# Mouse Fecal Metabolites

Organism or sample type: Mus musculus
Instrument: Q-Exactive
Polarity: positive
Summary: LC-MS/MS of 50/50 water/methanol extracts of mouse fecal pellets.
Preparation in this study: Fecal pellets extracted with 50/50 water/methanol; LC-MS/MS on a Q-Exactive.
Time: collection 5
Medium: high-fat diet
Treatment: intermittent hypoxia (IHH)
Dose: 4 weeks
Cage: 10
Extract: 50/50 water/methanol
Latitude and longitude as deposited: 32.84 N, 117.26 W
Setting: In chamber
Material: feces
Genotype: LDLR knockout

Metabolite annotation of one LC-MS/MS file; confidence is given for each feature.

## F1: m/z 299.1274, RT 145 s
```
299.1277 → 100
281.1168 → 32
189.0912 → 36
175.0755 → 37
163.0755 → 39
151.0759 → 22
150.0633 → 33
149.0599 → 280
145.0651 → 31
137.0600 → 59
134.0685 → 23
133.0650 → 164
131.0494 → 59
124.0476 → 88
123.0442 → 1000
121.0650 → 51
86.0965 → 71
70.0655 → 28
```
The ion is C18H19O4+.
Structure candidates, most likely first: 2',4'-Dihydroxy-3,7':4,8'-diepoxylign-7-ene, CC=Cc1ccc2c(c1)OC(c1ccc(O)cc1O)C(C)O2 as [M+H]+ 0.33 | OCC(Cc1ccc(O)c(O)c1)C(CO)Cc1ccc(O)c(O)c1 as [M+H-2H2O]+ 0.07 | none of these 0.60
Annotated peaks: 299.1277 C18H19O4+ (precursor) | 149.0599 C9H9O2+ | 137.0600 C8H9O2+ | 133.0650 C9H9O+ | 131.0494 C9H7O+ | 123.0442 C7H7O2+ | 121.0650 C8H9O+

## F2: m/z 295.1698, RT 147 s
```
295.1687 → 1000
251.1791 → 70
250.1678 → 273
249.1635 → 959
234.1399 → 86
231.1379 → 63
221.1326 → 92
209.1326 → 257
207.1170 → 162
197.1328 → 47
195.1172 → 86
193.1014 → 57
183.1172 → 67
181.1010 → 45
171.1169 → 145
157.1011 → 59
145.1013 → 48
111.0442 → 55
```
The ion is C20H23O2+.
Annotated peaks: 295.1687 C20H23O2+ (precursor) | 251.1791 C19H23+ loss of CO2 | 249.1635 C19H21+ loss of CH2O2 | 231.1379 C15H19O2+ loss of C5H4 | 221.1326 C17H17+ loss of C3H6O2 | 209.1326 C16H17+ loss of C4H6O2 | 207.1170 C16H15+ loss of C4H8O2 | 197.1328 C15H17+ loss of C5H6O2 | 195.1172 C15H15+ | 193.1014 C15H13+ | 183.1172 C14H15+ | 181.1010 C14H13+ | 171.1169 C13H15+ | 157.1011 C12H13+ | 145.1013 C11H13+ | 111.0442 C6H7O2+

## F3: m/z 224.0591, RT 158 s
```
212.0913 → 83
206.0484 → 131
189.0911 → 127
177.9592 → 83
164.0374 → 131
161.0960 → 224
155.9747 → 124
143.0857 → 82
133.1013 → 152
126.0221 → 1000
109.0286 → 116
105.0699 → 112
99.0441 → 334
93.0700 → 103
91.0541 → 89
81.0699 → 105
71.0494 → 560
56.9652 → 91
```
C7H14NO5S+; most likely C7H13NO5S as [M+H]+. No structure assigned.
Structure candidates for C7H13NO5S [M+H]+, most likely first: 2-(4-oxopentanoylamino)ethanesulfonic acid, CC(=O)CCC(=O)NCCS(=O)(=O)O (in silico) 0.13 | none of these 0.87
Annotated peaks: 206.0484 C7H12NO4S+ loss of H2O | 164.0374 C5H10NO3S+ loss of C2H4O2 | 126.0221 C2H8NO3S+ loss of C5H6O2 | 109.0286 C6H5O2+ | 99.0441 C5H7O2+ | 93.0700 C7H9+ | 91.0541 C7H7+ | 81.0699 C6H9+ | 71.0494 C4H7O+

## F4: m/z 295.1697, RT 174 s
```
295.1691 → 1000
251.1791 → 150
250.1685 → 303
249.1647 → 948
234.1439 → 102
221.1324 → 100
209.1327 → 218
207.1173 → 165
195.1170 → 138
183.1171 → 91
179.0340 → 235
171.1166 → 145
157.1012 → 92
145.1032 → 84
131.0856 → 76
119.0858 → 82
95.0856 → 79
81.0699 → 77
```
The ion is C20H23O2+.
Structure candidates for C20H22O2 [M+H]+, most likely first: C=C(C)c1ccc2c(c1)CCC1C3=C(CCC21C)C(=O)OC3 0.24 | MF-EA-705alpha, C=CC=Cc1cc(C)ccc1C(C)=CC=CC=CCC(=O)O 0.04 | none of these 0.72
Annotated peaks: 295.1691 C20H23O2+ (precursor) | 251.1791 C19H23+ loss of CO2 | 249.1647 C19H21+ loss of CH2O2 | 221.1324 C17H17+ loss of C3H6O2 | 209.1327 C16H17+ loss of C4H6O2 | 207.1173 C16H15+ loss of C4H8O2 | 195.1170 C15H15+ | 183.1171 C14H15+ | 171.1166 C13H15+ | 157.1012 C12H13+ | 131.0856 C10H11+ | 119.0858 C9H11+ | 95.0856 C7H11+ | 81.0699 C6H9+

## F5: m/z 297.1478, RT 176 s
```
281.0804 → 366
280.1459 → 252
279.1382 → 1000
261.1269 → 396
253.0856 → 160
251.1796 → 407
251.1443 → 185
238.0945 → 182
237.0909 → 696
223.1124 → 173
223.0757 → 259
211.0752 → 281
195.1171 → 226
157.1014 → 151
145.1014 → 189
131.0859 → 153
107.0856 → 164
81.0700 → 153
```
The ion is C19H21O3+.
Annotated peaks: 280.1459 C19H20O2+• | 279.1382 C19H19O2+ loss of H2O | 261.1269 C19H17O+ loss of 2 H2O | 253.0856 C16H13O3+ loss of C3H8 | 251.1443 C18H19O+ loss of CH2O2 | 237.0909 C16H13O2+ loss of C3H8O | 223.1124 C16H15O+ loss of C3H6O2 | 223.0757 C15H11O2+ loss of C4H10O | 211.0752 C14H11O2+ loss of C5H10O | 195.1171 C15H15+ | 157.1014 C12H13+ | 145.1014 C11H13+ | 131.0859 C10H11+ | 107.0856 C8H11+ | 81.0700 C6H9+

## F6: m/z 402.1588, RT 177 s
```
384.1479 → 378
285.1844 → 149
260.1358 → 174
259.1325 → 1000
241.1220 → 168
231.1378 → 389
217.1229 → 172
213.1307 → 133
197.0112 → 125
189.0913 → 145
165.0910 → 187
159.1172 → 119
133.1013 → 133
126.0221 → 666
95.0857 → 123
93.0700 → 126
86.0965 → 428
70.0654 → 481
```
C18H28NO7S+; most likely C18H27NO7S as [M+H]+. No structure assigned.
Structure candidates for C18H27NO7S [M+H]+, most likely first: CC1=C(C)C(=O)C(CCC(C)(O)CCC(=O)NCCS(=O)(=O)O)=C(C)C1=O (in silico) 0.11 | none of these 0.89
Annotated peaks: 384.1479 C18H26NO6S+ loss of H2O | 259.1325 C16H19O3+ | 241.1220 C16H17O2+ | 231.1378 C15H19O2+ | 217.1229 C14H17O2+ | 213.1307 C12H21OS+ | 197.0112 C5H9O6S+ | 189.0913 C12H13O2+ | 165.0910 C10H13O2+ | 159.1172 C12H15+ | 133.1013 C10H13+ | 126.0221 C2H8NO3S+ | 95.0857 C7H11+ | 93.0700 C7H9+ | 86.0965 C5H12N+ | 70.0654 C4H8N+

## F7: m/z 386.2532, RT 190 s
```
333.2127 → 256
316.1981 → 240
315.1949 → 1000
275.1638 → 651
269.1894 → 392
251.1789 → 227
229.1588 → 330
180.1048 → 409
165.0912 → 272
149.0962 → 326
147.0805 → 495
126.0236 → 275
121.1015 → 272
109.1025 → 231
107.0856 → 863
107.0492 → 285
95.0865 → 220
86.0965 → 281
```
The ion is C20H36NO6+. Class: Prenol lipids.
Annotated peaks: 315.1949 C20H27O3+ loss of H9NO3 | 275.1638 C17H23O3+ | 269.1894 C19H25O+ | 251.1789 C19H23+ | 165.0912 C10H13O2+ | 149.0962 C10H13O+ | 147.0805 C10H11O+ | 121.1015 C9H13+ | 107.0856 C8H11+ | 107.0492 C7H7O+ | 95.0865 C7H11+

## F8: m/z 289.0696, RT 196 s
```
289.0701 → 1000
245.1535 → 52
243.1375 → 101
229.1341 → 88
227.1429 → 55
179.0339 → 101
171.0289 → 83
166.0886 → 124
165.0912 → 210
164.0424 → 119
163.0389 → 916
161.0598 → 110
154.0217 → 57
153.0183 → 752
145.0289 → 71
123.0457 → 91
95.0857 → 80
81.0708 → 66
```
C15H13O6+; most likely C15H12O6 as [M+H]+. No structure assigned. Class: Linear 1,3-diarylpropanoids.
Structure candidates for C15H12O6 [M+H]+, most likely first: 2',3,4,4',6'-pentahydroxychalcone, O=C(C=Cc1ccc(O)c(O)c1)c1c(O)cc(O)cc1O 0.14 | Eriodictyol, O=C1CC(c2ccc(O)c(O)c2)Oc2cc(O)cc(O)c21 0.07 | none of these 0.79
Annotated peaks: 289.0701 C15H13O6+ (precursor) | 179.0339 C9H7O4+ | 171.0289 C7H7O5+ | 163.0389 C9H7O3+ | 161.0598 C10H9O2+ | 153.0183 C7H5O4+ | 145.0289 C9H5O2+

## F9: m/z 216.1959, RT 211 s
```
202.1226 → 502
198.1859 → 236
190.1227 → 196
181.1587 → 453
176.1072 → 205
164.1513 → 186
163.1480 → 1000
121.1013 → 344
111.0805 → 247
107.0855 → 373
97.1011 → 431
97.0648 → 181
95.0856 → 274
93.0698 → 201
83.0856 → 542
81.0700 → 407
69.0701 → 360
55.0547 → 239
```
The ion is C12H26NO2+.
Annotated peaks: 198.1859 C12H24NO+ loss of H2O | 181.1587 C12H21O+ loss of H2O + NH3 | 163.1480 C12H19+ loss of 2 H2O + NH3 | 121.1013 C9H13+ loss of C3H13NO2 | 111.0805 C7H11O+ | 107.0855 C8H11+ | 97.1011 C7H13+ | 97.0648 C6H9O+ | 95.0856 C7H11+ | 93.0698 C7H9+ | 83.0856 C6H11+ | 81.0700 C6H9+ | 69.0701 C5H9+ | 55.0547 C4H7+

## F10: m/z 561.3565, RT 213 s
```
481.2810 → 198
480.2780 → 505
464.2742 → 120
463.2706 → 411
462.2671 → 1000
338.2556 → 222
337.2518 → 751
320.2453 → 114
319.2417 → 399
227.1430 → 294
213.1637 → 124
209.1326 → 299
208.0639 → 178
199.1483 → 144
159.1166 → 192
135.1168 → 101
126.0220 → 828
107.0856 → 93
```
C28H53N2O7S+; most likely C28H49NO7S as [M+NH4]+. No structure assigned.
Annotated peaks: 480.2780 C26H42NO5S+ loss of C2H11NO2 | 462.2671 C26H40NO4S+ loss of C2H13NO3 | 337.2518 C16H37N2O3S+ | 319.2417 C16H35N2O2S+ | 227.1430 C16H19O+ | 213.1637 C16H21+ | 208.0639 C7H14NO4S+ | 199.1483 C15H19+ | 159.1166 C12H15+ | 135.1168 C10H15+ | 126.0220 C2H8NO3S+ | 107.0856 C8H11+

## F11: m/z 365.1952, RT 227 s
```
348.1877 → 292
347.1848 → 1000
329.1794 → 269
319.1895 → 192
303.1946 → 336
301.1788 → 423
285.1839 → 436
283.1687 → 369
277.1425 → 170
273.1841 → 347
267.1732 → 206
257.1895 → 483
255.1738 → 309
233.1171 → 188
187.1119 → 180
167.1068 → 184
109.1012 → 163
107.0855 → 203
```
C20H29O6+; most likely C20H28O6 as [M+H]+. No structure assigned.
Annotated peaks: 347.1848 C20H27O5+ loss of H2O | 319.1895 C19H27O4+ loss of CH2O2 | 303.1946 C19H27O3+ loss of CH2O3 | 301.1788 C19H25O3+ loss of CH2O2 + H2O | 285.1839 C19H25O2+ loss of CH4O4 | 283.1687 C19H23O2+ loss of CH6O4 | 277.1425 C16H21O4+ loss of C4H8O2 | 273.1841 C18H25O2+ loss of C2H4O4 | 267.1732 C19H23O+ loss of CH6O5 | 257.1895 C18H25O+ | 255.1738 C18H23O+ | 233.1171 C14H17O3+ | 187.1119 C13H15O+ | 167.1068 C10H15O2+ | 109.1012 C8H13+ | 107.0855 C8H11+

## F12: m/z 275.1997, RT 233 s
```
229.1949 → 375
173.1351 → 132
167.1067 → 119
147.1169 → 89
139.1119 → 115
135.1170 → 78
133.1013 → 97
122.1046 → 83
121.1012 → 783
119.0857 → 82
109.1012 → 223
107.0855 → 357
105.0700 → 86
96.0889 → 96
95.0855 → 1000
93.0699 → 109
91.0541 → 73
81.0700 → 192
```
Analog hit: 7-ethenyl-1,4a,7-trimethyl-3,4,4b,5,6,9,10,10a-octahydro-2H-phenanthrene-1-carboxylic acid | C=CC1(C)C=C2CCC3C(C)(C(=O)O)CCCC3(C)C2CC1 | [M+H]+ | delta -28.0313 | -C2H4. That gives C18H26O2 ([M+H]+). The link is tentative.
Annotated peaks: 229.1949 C17H25+ loss of CH2O2 | 167.1067 C10H15O2+ | 147.1169 C11H15+ | 139.1119 C9H15O+ | 135.1170 C10H15+ | 133.1013 C10H13+ | 121.1012 C9H13+ | 119.0857 C9H11+ | 109.1012 C8H13+ | 107.0855 C8H11+ | 105.0700 C8H9+ | 95.0855 C7H11+ | 93.0699 C7H9+ | 91.0541 C7H7+ | 81.0700 C6H9+

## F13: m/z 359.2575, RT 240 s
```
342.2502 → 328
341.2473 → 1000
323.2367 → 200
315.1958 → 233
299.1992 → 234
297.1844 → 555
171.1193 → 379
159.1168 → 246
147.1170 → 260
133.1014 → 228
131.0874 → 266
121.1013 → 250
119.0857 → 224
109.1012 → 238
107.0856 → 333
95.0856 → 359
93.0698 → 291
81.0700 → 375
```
The ion is C23H35O3+.
Annotated peaks: 341.2473 C23H33O2+ loss of H2O | 323.2367 C23H31O+ loss of 2 H2O | 315.1958 C20H27O3+ loss of C3H8 | 299.1992 C20H27O2+ loss of C3H8O | 297.1844 C20H25O2+ loss of C3H10O | 159.1168 C12H15+ | 147.1170 C11H15+ | 133.1014 C10H13+ | 121.1013 C9H13+ | 119.0857 C9H11+ | 109.1012 C8H13+ | 107.0856 C8H11+ | 95.0856 C7H11+ | 93.0698 C7H9+ | 81.0700 C6H9+

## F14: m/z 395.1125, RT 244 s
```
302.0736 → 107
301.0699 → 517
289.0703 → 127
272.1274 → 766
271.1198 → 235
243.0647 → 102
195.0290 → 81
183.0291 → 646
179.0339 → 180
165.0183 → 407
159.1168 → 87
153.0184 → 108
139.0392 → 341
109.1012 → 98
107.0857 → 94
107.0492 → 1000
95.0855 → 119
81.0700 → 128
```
C22H19O7+; most likely C22H18O7 as [M+H]+. No structure assigned. Class: Diarylheptanoids.
Structure candidates for C22H18O7 [M+H]+, most likely first: Gericudranin E, O=C1c2c(cc(O)c(Cc3ccc(O)cc3)c2O)OC(c2ccc(O)cc2)C1O 0.09 | O=C1c2c(O)cc(O)c(Cc3ccccc3O)c2OC(c2ccc(O)cc2)C1O (in silico) 0.05 | O=C1c2c(cc(O)c(Cc3ccccc3O)c2O)OC(c2ccc(O)cc2)C1O (in silico) 0.03 | none of these 0.83
Annotated peaks: 301.0699 C16H13O6+ loss of C6H6O | 289.0703 C15H13O6+ | 243.0647 C14H11O4+ | 195.0290 C9H7O5+ | 183.0291 C8H7O5+ | 179.0339 C9H7O4+ | 165.0183 C8H5O4+ | 153.0184 C7H5O4+ | 139.0392 C7H7O3+ | 107.0857 C8H11+ | 107.0492 C7H7O+ | 95.0855 C7H11+ | 81.0700 C6H9+

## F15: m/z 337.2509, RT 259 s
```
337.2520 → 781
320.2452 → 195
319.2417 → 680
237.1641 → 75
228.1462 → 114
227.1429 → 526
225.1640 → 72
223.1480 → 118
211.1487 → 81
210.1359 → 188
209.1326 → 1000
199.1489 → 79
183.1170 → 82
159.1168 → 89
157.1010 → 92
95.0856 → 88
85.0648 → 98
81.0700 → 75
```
Best ion formula, uncertain: C24H33O+.
Annotated peaks: 337.2520 C24H33O+ (precursor) | 319.2417 C24H31+ loss of H2O | 237.1641 C18H21+ | 227.1429 C16H19O+ | 225.1640 C17H21+ | 223.1480 C17H19+ | 211.1487 C16H19+ | 209.1326 C16H17+ | 199.1489 C15H19+ | 183.1170 C14H15+ | 159.1168 C12H15+ | 157.1010 C12H13+ | 95.0856 C7H11+ | 85.0648 C5H9O+ | 81.0700 C6H9+

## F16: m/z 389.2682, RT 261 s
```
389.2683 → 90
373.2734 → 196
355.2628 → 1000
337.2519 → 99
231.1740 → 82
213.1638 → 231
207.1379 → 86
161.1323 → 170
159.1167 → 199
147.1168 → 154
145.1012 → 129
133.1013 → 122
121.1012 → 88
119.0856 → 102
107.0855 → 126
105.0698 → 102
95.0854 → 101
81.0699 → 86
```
Level 3: related to the [M+H-2H2O]+ ion of Muricholic acid, CC(CCC(=O)O)C1CCC2C3C(O)C(O)C4CC(O)CCC4(C)C3CCC12C, with +O (+15.9949 Da). Ion formula C24H37O4+. Reads as an extra oxygen (hydroxylated or oxidized form). The link is tentative.
Annotated peaks: 389.2683 C24H37O4+ (precursor) | 231.1740 C16H23O+ | 213.1638 C16H21+ | 207.1379 C13H19O2+ | 161.1323 C12H17+ | 159.1167 C12H15+ | 147.1168 C11H15+ | 145.1012 C11H13+ | 133.1013 C10H13+ | 121.1012 C9H13+ | 119.0856 C9H11+ | 107.0855 C8H11+ | 105.0698 C8H9+ | 95.0854 C7H11+ | 81.0699 C6H9+

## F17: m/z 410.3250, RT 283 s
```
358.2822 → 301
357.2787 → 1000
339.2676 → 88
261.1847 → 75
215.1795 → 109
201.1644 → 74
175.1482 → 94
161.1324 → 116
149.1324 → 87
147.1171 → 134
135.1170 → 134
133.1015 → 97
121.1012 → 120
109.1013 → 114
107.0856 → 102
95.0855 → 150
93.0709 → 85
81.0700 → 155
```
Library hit: ChenoDeoxyCholic acid; C24H40O4; [M+NH4]+; CC(CCC(=O)O)C1CCC2C3C(O)CC4CC(O)CCC4(C)C3CCC12C. Ambiguous: Deoxycholic acid (CC(CCC(=O)O)C1CCC2C3CCC4CC(O)CCC4(C)C3CC(O)C12C) fits too. Class: Steroids and steroid derivatives.
Annotated peaks: 357.2787 C24H37O2+ loss of 2 H2O + NH3 | 339.2676 C24H35O+ loss of H9NO3 | 215.1795 C16H23+ | 201.1644 C15H21+ | 175.1482 C13H19+ | 161.1324 C12H17+ | 149.1324 C11H17+ | 147.1171 C11H15+ | 135.1170 C10H15+ | 133.1015 C10H13+ | 121.1012 C9H13+ | 109.1013 C8H13+ | 107.0856 C8H11+ | 95.0855 C7H11+ | 93.0709 C7H9+ | 81.0700 C6H9+

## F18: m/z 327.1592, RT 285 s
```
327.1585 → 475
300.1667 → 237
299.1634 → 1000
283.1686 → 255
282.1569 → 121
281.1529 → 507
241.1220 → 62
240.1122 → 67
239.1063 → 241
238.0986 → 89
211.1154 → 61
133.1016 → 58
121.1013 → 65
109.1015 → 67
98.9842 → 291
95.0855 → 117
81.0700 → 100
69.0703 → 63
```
The ion is C20H23O4+.
Annotated peaks: 327.1585 C20H23O4+ (precursor) | 299.1634 C19H23O3+ loss of CO | 283.1686 C19H23O2+ loss of CO2 | 281.1529 C19H21O2+ loss of CH2O2 | 241.1220 C16H17O2+ loss of C4H6O2 | 239.1063 C16H15O2+ loss of C4H8O2 | 133.1016 C10H13+ | 121.1013 C9H13+ | 109.1015 C8H13+ | 95.0855 C7H11+ | 81.0700 C6H9+ | 69.0703 C5H9+

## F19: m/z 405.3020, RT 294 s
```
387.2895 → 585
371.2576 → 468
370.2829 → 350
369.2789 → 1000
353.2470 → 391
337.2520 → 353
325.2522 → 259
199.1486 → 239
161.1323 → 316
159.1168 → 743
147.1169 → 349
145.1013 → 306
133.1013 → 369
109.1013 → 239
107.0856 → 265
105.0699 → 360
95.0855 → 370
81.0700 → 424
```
Level 3: C25H40O4 | [M+H]+ | O=C(CCC(C)C1CCC2C3CC(=O)C4CC(O)CCC4(C)C3CCC12C)OC or isomer. (Lipids and lipid-like molecules / Steroids and steroid derivatives).
Annotated peaks: 387.2895 C25H39O3+ loss of H2O | 369.2789 C25H37O2+ loss of 2 H2O | 337.2520 C24H33O+ loss of CH8O3 | 199.1486 C15H19+ | 161.1323 C12H17+ | 159.1168 C12H15+ | 147.1169 C11H15+ | 145.1013 C11H13+ | 133.1013 C10H13+ | 109.1013 C8H13+ | 107.0856 C8H11+ | 105.0699 C8H9+ | 95.0855 C7H11+ | 81.0700 C6H9+

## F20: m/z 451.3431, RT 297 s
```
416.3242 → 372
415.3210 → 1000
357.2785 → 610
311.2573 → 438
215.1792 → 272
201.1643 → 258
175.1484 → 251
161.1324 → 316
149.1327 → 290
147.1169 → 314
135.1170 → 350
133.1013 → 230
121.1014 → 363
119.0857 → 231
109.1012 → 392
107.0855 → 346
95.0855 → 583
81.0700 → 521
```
The ion is C27H47O5+. This ion alone may not settle the call.
Annotated peaks: 415.3210 C27H43O3+ loss of 2 H2O | 357.2785 C24H37O2+ loss of C3H10O3 | 311.2573 C19H35O3+ | 215.1792 C16H23+ | 201.1643 C15H21+ | 175.1484 C13H19+ | 161.1324 C12H17+ | 149.1327 C11H17+ | 147.1169 C11H15+ | 135.1170 C10H15+ | 133.1013 C10H13+ | 121.1014 C9H13+ | 119.0857 C9H11+ | 109.1012 C8H13+ | 107.0855 C8H11+ | 95.0855 C7H11+ | 81.0700 C6H9+

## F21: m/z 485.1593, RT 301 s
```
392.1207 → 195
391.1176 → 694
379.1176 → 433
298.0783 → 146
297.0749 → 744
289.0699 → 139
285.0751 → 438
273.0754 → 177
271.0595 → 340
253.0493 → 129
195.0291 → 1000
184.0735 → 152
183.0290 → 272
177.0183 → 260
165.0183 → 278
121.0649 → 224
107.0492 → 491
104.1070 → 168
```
C29H25O7+; most likely C29H24O7 as [M+H]+. No structure assigned. Class: Diarylheptanoids.
Annotated peaks: 391.1176 C23H19O6+ loss of C6H6O | 379.1176 C22H19O6+ | 297.0749 C17H13O5+ | 289.0699 C15H13O6+ | 285.0751 C16H13O5+ | 273.0754 C15H13O5+ | 271.0595 C15H11O5+ | 253.0493 C15H9O4+ | 195.0291 C9H7O5+ | 184.0735 C9H12O4+• | 183.0290 C8H7O5+ | 177.0183 C9H5O4+ | 165.0183 C8H5O4+ | 121.0649 C8H9O+ | 107.0492 C7H7O+

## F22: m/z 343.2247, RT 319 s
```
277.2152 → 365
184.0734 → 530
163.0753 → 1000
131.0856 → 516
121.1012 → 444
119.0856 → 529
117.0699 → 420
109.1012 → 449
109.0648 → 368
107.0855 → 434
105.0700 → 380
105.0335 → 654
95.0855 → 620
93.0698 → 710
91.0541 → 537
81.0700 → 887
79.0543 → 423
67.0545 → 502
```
Formula C20H32O3 ([M+Na]+), rings plus double bonds: 5. No structure assigned.
Annotated peaks: 163.0753 C10H11O2+ | 131.0856 C10H11+ | 121.1012 C9H13+ | 119.0856 C9H11+ | 117.0699 C9H9+ | 109.1012 C8H13+ | 109.0648 C7H9O+ | 107.0855 C8H11+ | 105.0700 C8H9+ | 105.0335 C7H5O+ | 95.0855 C7H11+ | 93.0698 C7H9+ | 91.0541 C7H7+ | 81.0700 C6H9+ | 79.0543 C6H7+ | 67.0545 C5H7+

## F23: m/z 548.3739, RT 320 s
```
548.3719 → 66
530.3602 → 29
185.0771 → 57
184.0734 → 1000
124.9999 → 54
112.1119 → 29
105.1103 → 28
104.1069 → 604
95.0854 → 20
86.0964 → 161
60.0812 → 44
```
Level 3: LPC 20:2 | C28H54NO7P | [M+H]+.
Annotated peaks: 548.3719 C28H55NO7P+ (precursor) | 184.0734 C5H15NO4P+ | 124.9999 C2H6O4P+ | 104.1069 C5H14NO+ | 86.0964 C5H12N+ | 60.0812 C3H10N+

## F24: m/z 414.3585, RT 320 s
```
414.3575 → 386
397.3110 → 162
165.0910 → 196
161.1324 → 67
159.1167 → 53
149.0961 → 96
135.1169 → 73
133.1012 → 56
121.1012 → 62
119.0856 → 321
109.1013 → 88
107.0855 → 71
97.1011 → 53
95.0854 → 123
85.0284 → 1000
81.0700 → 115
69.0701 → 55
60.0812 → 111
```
Level 3: CAR 17:0 | C24H47NO4 | [M+H]+.
Annotated peaks: 414.3575 C24H48NO4+ (precursor) | 165.0910 C10H13O2+ | 161.1324 C12H17+ | 159.1167 C12H15+ | 149.0961 C10H13O+ | 135.1169 C10H15+ | 133.1012 C10H13+ | 121.1012 C9H13+ | 119.0856 C9H11+ | 109.1013 C8H13+ | 107.0855 C8H11+ | 97.1011 C7H13+ | 95.0854 C7H11+ | 85.0284 C4H5O2+ | 81.0700 C6H9+ | 69.0701 C5H9+ | 60.0812 C3H10N+

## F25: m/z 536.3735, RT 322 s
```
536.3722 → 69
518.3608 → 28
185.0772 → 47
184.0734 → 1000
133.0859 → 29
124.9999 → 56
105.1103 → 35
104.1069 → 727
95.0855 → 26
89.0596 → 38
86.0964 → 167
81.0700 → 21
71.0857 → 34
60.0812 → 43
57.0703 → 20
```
[M+H]+ of LPC 19:1, C27H54NO7P (rule-based lipid annotation).
Annotated peaks: 536.3722 C27H55NO7P+ (precursor) | 184.0734 C5H15NO4P+ | 124.9999 C2H6O4P+ | 104.1069 C5H14NO+ | 86.0964 C5H12N+ | 60.0812 C3H10N+

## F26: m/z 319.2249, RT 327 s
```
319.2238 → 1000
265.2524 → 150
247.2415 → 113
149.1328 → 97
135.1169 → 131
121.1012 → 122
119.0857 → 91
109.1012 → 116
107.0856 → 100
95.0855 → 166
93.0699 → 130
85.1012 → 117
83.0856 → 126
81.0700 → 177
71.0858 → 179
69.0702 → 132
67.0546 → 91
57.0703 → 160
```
The ion is C18H32NaO3+. This ion alone may not settle the call.
Annotated peaks: 319.2238 C18H32NaO3+ (precursor) | 149.1328 C11H17+ | 135.1169 C10H15+ | 121.1012 C9H13+ | 119.0857 C9H11+ | 109.1012 C8H13+ | 107.0856 C8H11+ | 95.0855 C7H11+ | 93.0699 C7H9+ | 85.1012 C6H13+ | 83.0856 C6H11+ | 81.0700 C6H9+ | 71.0858 C5H11+ | 69.0702 C5H9+ | 67.0546 C5H7+ | 57.0703 C4H9+

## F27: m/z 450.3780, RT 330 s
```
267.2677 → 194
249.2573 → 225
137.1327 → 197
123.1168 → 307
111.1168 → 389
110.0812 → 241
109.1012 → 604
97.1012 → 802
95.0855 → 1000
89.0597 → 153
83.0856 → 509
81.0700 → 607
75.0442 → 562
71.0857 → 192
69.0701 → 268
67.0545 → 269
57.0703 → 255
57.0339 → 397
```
C24H52NO6+; most likely C24H48O6 as [M+NH4]+. No structure assigned. Class: Fatty Acyls.
Annotated peaks: 137.1327 C10H17+ | 123.1168 C9H15+ | 111.1168 C8H15+ | 109.1012 C8H13+ | 97.1012 C7H13+ | 95.0855 C7H11+ | 83.0856 C6H11+ | 81.0700 C6H9+ | 75.0442 C3H7O2+ | 71.0857 C5H11+ | 69.0701 C5H9+ | 67.0545 C5H7+ | 57.0703 C4H9+ | 57.0339 C3H5O+

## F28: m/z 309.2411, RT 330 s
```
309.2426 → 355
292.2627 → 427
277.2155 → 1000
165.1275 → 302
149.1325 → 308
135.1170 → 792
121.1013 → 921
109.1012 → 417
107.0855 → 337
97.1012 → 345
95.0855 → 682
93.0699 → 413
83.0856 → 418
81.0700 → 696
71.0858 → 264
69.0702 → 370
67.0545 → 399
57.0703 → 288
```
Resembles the [M+H-H2O]+ spectrum of FA 18:1;O methyl ester (m/z 295.2632); the precursor differs by +O -H2. Ion formula C19H33O3+. Most simply CH2 oxidized to a carbonyl, position undetermined. The link is tentative.
Annotated peaks: 309.2426 C19H33O3+ (precursor) | 277.2155 C18H29O2+ loss of CH4O | 165.1275 C11H17O+ | 149.1325 C11H17+ | 135.1170 C10H15+ | 121.1013 C9H13+ | 109.1012 C8H13+ | 107.0855 C8H11+ | 97.1012 C7H13+ | 95.0855 C7H11+ | 93.0699 C7H9+ | 83.0856 C6H11+ | 81.0700 C6H9+ | 71.0858 C5H11+ | 69.0702 C5H9+ | 67.0545 C5H7+ | 57.0703 C4H9+

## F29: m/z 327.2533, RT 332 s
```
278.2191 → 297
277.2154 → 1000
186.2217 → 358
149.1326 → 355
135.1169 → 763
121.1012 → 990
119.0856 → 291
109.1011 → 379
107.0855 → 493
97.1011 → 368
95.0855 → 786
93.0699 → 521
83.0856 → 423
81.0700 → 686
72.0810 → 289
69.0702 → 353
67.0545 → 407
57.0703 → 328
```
The ion is C19H35O4+.
Annotated peaks: 277.2154 C18H29O2+ loss of CH6O2 | 149.1326 C11H17+ | 135.1169 C10H15+ | 121.1012 C9H13+ | 119.0856 C9H11+ | 109.1011 C8H13+ | 107.0855 C8H11+ | 97.1011 C7H13+ | 95.0855 C7H11+ | 93.0699 C7H9+ | 83.0856 C6H11+ | 81.0700 C6H9+ | 69.0702 C5H9+ | 67.0545 C5H7+ | 57.0703 C4H9+

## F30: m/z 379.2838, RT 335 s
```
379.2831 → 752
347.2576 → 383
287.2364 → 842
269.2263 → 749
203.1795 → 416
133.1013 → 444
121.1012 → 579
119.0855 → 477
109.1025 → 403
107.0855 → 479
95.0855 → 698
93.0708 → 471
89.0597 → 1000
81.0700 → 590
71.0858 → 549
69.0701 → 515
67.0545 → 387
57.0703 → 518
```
Formula only (level 4): C23H38O4, [M+H]+.
Annotated peaks: 379.2831 C23H39O4+ (precursor) | 347.2576 C22H35O3+ loss of CH4O | 287.2364 C20H31O+ loss of C3H8O3 | 269.2263 C20H29+ | 203.1795 C15H23+ | 133.1013 C10H13+ | 121.1012 C9H13+ | 119.0855 C9H11+ | 107.0855 C8H11+ | 95.0855 C7H11+ | 93.0708 C7H9+ | 81.0700 C6H9+ | 71.0858 C5H11+ | 69.0701 C5H9+ | 67.0545 C5H7+ | 57.0703 C4H9+

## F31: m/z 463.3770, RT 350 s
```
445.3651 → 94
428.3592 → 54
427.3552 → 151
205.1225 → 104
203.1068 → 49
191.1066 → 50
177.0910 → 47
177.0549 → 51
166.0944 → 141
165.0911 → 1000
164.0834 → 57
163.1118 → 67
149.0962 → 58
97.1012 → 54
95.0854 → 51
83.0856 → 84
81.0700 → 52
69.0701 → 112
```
The ion is C29H51O4+. Class: Prenol lipids.
Annotated peaks: 445.3651 C29H49O3+ loss of H2O | 427.3552 C29H47O2+ loss of 2 H2O | 205.1225 C13H17O2+ | 203.1068 C13H15O2+ | 191.1066 C12H15O2+ | 177.0910 C11H13O2+ | 177.0549 C10H9O3+ | 165.0911 C10H13O2+ | 163.1118 C11H15O+ | 149.0962 C10H13O+ | 97.1012 C7H13+ | 95.0854 C7H11+ | 83.0856 C6H11+ | 81.0700 C6H9+ | 69.0701 C5H9+

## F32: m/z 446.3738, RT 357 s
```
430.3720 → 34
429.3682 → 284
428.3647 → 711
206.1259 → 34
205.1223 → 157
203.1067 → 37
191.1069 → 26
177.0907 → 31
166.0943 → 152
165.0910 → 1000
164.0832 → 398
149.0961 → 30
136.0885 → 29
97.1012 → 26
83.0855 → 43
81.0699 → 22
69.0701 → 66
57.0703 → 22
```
Ion C27H48N3O2+; neutral C27H47N3O2, RDBE 6; structure open.
Annotated peaks: 428.3647 C27H46N3O+ loss of H2O | 205.1223 C13H17O2+ | 165.0910 C10H13O2+ | 164.0832 C10H12O2+• | 83.0855 C6H11+ | 69.0701 C5H9+
